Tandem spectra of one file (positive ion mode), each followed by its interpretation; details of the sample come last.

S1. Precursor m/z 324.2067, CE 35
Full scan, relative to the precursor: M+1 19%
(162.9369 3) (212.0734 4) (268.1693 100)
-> Ion C20H26N3O+; neutral C20H25N3O, RDBE 10; structure open. Retention 18.0 min.
Peaks:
- 268.1693 C18H22NO+ (loss of C2H4N2)

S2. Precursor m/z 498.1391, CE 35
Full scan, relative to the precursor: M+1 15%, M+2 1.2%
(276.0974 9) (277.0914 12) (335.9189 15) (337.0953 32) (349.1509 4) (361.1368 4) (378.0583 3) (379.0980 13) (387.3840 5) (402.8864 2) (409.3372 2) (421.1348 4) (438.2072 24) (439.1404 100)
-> The ion is best explained as C24H22F2N5O3S+. Retention 26.6 min.
Peaks:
- 439.1404 C23H21F2N4OS+ (loss of CHNO2)
- 349.1509 C22H19F2N2+ (loss of C2H3N3O3S)
- 337.0953 C17H17F2NO2S+•
- 277.0914 C13H14FN4S+

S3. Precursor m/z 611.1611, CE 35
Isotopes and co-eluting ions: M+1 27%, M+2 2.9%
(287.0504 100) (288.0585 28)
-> Ion formula C27H31O16+; adduct and structure open. Likely class: Flavonoids. Estimated probability 0.95. Retention 32.2 min.
Possible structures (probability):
- Cyanidin-3-O-sophoroside, [O-]c1cc(-c2[o+]c3cc(O)cc(O)c3cc2OC2OC(CO)C(O)C(O)C2OC2OC(CO)C(O)C(O)C2O)ccc1O as [M+H]+ 0.24
- cyanidin 3,7-di-O-glucoside, OCC1OC(Oc2cc3c(O)cc(=[O+]C4OC(CO)C(O)C(O)C4O)cc-3oc2-c2ccc(O)c(O)c2)C(O)C(O)C1O as [M]+ 0.06
- kaempferol-3-O-hexoxyl-hexoside, O=c1c(OC2OC(COC3OC(CO)C(O)C(O)C3O)C(O)C(O)C2O)c(-c2ccc(O)cc2)oc2cc(O)cc(O)c12 as [M+H]+ 0.05
- Luteolin 7-O-sophoroside, O=c1cc(-c2ccc(O)c(O)c2)oc2cc(OC3OC(CO)C(O)C(O)C3OC3OC(CO)C(O)C(O)C3O)cc(O)c12 as [M+H]+ 0.04
- other 0.61

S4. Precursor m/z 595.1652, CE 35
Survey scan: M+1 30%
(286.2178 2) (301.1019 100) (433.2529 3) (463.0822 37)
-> Ion formula C27H31O15+; adduct and structure open. Estimated probability 0.99. Retention 46.2 min.
Peaks:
- 301.1019 C24H13+

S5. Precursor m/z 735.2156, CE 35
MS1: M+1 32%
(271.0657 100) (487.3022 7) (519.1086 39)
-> Precursor ion composition C26H45N2O18P2+; no structure assigned. Retention 58.7 min.
Peaks:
- 487.3022 C24H43N2O8+

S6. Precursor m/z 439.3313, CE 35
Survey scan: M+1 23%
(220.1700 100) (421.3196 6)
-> Ion formula C28H43N2O2+; adduct and structure open. Estimated probability 0.92. Retention 75.9 min.
Peaks:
- 421.3196 C28H41N2O+ (loss of H2O)
- 220.1700 C14H22NO+

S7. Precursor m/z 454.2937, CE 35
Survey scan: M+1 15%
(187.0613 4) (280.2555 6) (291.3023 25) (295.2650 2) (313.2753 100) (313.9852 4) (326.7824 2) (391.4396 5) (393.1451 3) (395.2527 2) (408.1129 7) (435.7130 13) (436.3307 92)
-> lysophosphatidylethanolamine; LPE 16:0; C21H44NO7P; [M+H]+. Retention 83.1 min.

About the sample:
Listed for the study as a whole: Petroselinum crispum, blank sample
Instrument: LTQ-FT (Thermo Fisher Scientific)
Sample metadata: tissue: shoot; treatment: cultivation shelf grown, 34S labeled; organism: Petroselinum crispum; cultivar: Paramount
Data set: LC-MS analysis of parsley
